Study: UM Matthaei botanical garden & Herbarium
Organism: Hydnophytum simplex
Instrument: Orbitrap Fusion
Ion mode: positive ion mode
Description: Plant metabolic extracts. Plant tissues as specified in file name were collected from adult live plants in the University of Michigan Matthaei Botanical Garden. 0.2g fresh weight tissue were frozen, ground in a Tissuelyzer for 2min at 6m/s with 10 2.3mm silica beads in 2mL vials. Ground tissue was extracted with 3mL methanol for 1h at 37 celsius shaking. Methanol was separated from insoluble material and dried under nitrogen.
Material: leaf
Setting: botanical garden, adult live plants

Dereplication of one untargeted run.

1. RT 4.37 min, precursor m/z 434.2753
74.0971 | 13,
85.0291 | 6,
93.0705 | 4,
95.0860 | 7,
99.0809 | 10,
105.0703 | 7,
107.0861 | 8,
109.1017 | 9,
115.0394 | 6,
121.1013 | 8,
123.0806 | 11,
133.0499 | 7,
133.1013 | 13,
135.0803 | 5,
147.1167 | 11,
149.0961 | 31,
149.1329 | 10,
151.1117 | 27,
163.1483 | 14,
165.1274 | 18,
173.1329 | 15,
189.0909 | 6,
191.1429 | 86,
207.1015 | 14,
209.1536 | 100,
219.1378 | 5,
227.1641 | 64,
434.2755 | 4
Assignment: Ion formula C21H40NO8+; adduct and structure open.
Peaks: m/z 85.0291 C4H5O2+; m/z 93.0705 C7H9+; m/z 95.0860 C7H11+; m/z 99.0809 C6H11O+; m/z 105.0703 C8H9+; m/z 107.0861 C8H11+; m/z 109.1017 C8H13+; m/z 115.0394 C5H7O3+; m/z 121.1013 C9H13+; m/z 123.0806 C8H11O+; m/z 133.0499 C5H9O4+; m/z 133.1013 C10H13+; m/z 135.0803 C9H11O+; m/z 147.1167 C11H15+; m/z 149.0961 C10H13O+; m/z 149.1329 C11H17+; m/z 151.1117 C10H15O+; m/z 163.1483 C12H19+; m/z 165.1274 C11H17O+; m/z 173.1329 C13H17+; m/z 189.0909 C12H13O2+; m/z 191.1429 C13H19O+; m/z 207.1015 C12H15O3+; m/z 209.1536 C13H21O2+; m/z 219.1378 C14H19O2+; m/z 227.1641 C13H23O3+; m/z 434.2755 precursor

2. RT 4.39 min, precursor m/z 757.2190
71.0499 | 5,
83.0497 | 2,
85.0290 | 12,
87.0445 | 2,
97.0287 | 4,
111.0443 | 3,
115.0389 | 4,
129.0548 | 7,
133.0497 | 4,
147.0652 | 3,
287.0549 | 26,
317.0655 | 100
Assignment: Ion formula C33H41O20+; adduct and structure open.
Peaks: m/z 71.0499 C4H7O+; m/z 85.0290 C4H5O2+; m/z 97.0287 C5H5O2+; m/z 115.0389 C5H7O3+; m/z 129.0548 C6H9O3+; m/z 133.0497 C5H9O4+; m/z 287.0549 C15H11O6+; m/z 317.0655 C16H13O7+

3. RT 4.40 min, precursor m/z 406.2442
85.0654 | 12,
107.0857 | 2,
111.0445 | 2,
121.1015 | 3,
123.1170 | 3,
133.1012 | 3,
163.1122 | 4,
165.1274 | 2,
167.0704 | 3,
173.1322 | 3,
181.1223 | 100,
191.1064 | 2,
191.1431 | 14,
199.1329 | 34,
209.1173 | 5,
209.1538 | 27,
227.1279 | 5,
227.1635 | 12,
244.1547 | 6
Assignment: C19H36NO8+; most likely C19H32O8 as [M+NH4]+. No structure assigned.
Peaks: m/z 85.0654 C5H9O+; m/z 163.1122 C11H15O+; m/z 181.1223 C11H17O2+; m/z 191.1431 C13H19O+; m/z 199.1329 C11H19O3+; m/z 209.1173 C12H17O3+; m/z 209.1538 C13H21O2+; m/z 227.1279 C12H19O4+; m/z 227.1635 C13H23O3+; m/z 244.1547 C12H22NO4+

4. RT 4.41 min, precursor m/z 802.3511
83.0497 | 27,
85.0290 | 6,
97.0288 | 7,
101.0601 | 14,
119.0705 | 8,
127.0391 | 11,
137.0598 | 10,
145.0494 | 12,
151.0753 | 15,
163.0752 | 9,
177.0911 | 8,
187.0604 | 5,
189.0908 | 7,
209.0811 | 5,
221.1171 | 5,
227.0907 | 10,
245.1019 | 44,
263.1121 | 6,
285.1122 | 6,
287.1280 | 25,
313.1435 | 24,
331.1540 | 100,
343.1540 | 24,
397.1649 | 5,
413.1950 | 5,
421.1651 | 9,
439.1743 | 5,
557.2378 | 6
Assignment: C37H56NO18+; most likely C37H52O18 as [M+NH4]+. No structure assigned.
Peaks: m/z 83.0497 C5H7O+; m/z 85.0290 C4H5O2+; m/z 97.0288 C5H5O2+; m/z 101.0601 C5H9O2+; m/z 119.0705 C5H11O3+; m/z 127.0391 C6H7O3+; m/z 137.0598 C8H9O2+; m/z 145.0494 C6H9O4+; m/z 151.0753 C9H11O2+; m/z 163.0752 C10H11O2+; m/z 177.0911 C11H13O2+; m/z 187.0604 C8H11O5+; m/z 189.0908 C12H13O2+; m/z 209.0811 C11H13O4+; m/z 221.1171 C13H17O3+; m/z 227.0907 C11H15O5+; m/z 245.1019 C11H17O6+; m/z 263.1121 C11H19O7+; m/z 285.1122 C17H17O4+; m/z 287.1280 C17H19O4+; m/z 313.1435 C19H21O4+; m/z 331.1540 C19H23O5+; m/z 343.1540 C20H23O5+; m/z 397.1649 C23H25O6+; m/z 413.1950 C24H29O6+; m/z 421.1651 C25H25O6+; m/z 439.1743 C25H27O7+

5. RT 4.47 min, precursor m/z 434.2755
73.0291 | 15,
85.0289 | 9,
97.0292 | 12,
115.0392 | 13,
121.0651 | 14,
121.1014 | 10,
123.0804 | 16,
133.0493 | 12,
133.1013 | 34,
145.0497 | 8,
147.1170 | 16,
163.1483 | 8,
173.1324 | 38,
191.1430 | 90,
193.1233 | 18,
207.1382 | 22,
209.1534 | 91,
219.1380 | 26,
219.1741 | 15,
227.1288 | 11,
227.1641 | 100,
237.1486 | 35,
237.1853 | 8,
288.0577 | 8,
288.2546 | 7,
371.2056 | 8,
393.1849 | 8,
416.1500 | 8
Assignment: C21H40NO8+; most likely C21H36O8 as [M+NH4]+. No structure assigned.
Peaks: m/z 73.0291 C3H5O2+; m/z 85.0289 C4H5O2+; m/z 97.0292 C5H5O2+; m/z 115.0392 C5H7O3+; m/z 121.0651 C8H9O+; m/z 121.1014 C9H13+; m/z 123.0804 C8H11O+; m/z 133.0493 C5H9O4+; m/z 133.1013 C10H13+; m/z 145.0497 C6H9O4+; m/z 147.1170 C11H15+; m/z 163.1483 C12H19+; m/z 173.1324 C13H17+; m/z 191.1430 C13H19O+; m/z 193.1233 C12H17O2+; m/z 207.1382 C13H19O2+; m/z 209.1534 C13H21O2+; m/z 219.1380 C14H19O2+; m/z 219.1741 C15H23O+; m/z 227.1288 C12H19O4+; m/z 227.1641 C13H23O3+; m/z 237.1486 C14H21O3+; m/z 237.1853 C15H25O2+; m/z 288.2546 C16H34NO3+; m/z 371.2056 C19H31O7+

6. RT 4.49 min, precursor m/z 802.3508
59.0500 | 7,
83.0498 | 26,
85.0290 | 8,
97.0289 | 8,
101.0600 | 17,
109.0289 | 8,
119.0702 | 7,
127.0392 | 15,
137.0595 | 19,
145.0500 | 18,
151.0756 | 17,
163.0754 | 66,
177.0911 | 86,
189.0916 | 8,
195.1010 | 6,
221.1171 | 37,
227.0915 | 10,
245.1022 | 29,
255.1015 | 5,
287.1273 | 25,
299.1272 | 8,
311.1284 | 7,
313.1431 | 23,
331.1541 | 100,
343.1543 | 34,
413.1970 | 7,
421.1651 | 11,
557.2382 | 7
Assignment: C37H56NO18+; most likely C37H52O18 as [M+NH4]+. No structure assigned.
Peaks: m/z 59.0500 C3H7O+; m/z 83.0498 C5H7O+; m/z 85.0290 C4H5O2+; m/z 97.0289 C5H5O2+; m/z 101.0600 C5H9O2+; m/z 109.0289 C6H5O2+; m/z 119.0702 C5H11O3+; m/z 127.0392 C6H7O3+; m/z 137.0595 C8H9O2+; m/z 145.0500 C6H9O4+; m/z 151.0756 C9H11O2+; m/z 163.0754 C10H11O2+; m/z 177.0911 C11H13O2+; m/z 189.0916 C12H13O2+; m/z 195.1010 C11H15O3+; m/z 221.1171 C13H17O3+; m/z 227.0915 C11H15O5+; m/z 245.1022 C11H17O6+; m/z 255.1015 C16H15O3+; m/z 287.1273 C17H19O4+; m/z 299.1272 C18H19O4+; m/z 311.1284 C19H19O4+; m/z 313.1431 C19H21O4+; m/z 331.1541 C19H23O5+; m/z 343.1543 C20H23O5+; m/z 413.1970 C24H29O6+; m/z 421.1651 C25H25O6+

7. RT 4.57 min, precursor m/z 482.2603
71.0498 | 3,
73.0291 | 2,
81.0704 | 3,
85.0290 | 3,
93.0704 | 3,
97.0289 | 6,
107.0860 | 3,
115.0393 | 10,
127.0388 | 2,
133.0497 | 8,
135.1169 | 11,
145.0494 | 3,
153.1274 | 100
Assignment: C21H40NO11+; most likely C21H36O11 as [M+NH4]+. No structure assigned.
Peaks: m/z 97.0289 C5H5O2+; m/z 115.0393 C5H7O3+; m/z 133.0497 C5H9O4+; m/z 135.1169 C10H15+; m/z 153.1274 C10H17O+
Structure candidates for C21H36O11 [M+NH4]+, most likely first: C=CC1(C)CCC(C(C)(C)OC2OC(COC3OCC(O)(CO)C3O)C(O)C(O)C2O)O1, p=0.13; CC1(C)C2CCC(O)(COC3OC(COC4OCC(O)(CO)C4O)C(O)C(O)C3O)C1C2, p=0.04; CC1(C)OC2(C)CCC1CC2OC1OC(COC2OCC(O)(CO)C2O)C(O)C(O)C1O, p=0.04; Linalool oxide D 3-[apiosyl-(1->6)-glucoside], C=CC1(C)CCC(OC2OC(COC3OCC(O)(CO)C3O)C(O)C(O)C2O)C(C)(C)O1, p=0.04; not listed, p=0.75

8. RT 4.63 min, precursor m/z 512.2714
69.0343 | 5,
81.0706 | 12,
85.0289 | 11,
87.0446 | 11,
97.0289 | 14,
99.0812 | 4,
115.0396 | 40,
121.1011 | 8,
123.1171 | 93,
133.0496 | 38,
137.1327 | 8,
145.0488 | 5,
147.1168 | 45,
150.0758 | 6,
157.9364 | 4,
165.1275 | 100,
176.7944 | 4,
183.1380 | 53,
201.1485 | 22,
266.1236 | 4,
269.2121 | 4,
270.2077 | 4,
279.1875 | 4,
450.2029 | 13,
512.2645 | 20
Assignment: C22H42NO12+; most likely C22H38O12 as [M+NH4]+. No structure assigned. Likely class: Fatty Acyls.
Peaks: m/z 69.0343 C4H5O+; m/z 81.0706 C6H9+; m/z 85.0289 C4H5O2+; m/z 87.0446 C4H7O2+; m/z 97.0289 C5H5O2+; m/z 115.0396 C5H7O3+; m/z 121.1011 C9H13+; m/z 123.1171 C9H15+; m/z 133.0496 C5H9O4+; m/z 137.1327 C10H17+; m/z 145.0488 C6H9O4+; m/z 147.1168 C11H15+; m/z 150.0758 C5H12NO4+; m/z 165.1275 C11H17O+; m/z 183.1380 C11H19O2+; m/z 201.1485 C11H21O3+; m/z 269.2121 C16H29O3+; m/z 270.2077 C15H28NO3+; m/z 512.2645 precursor
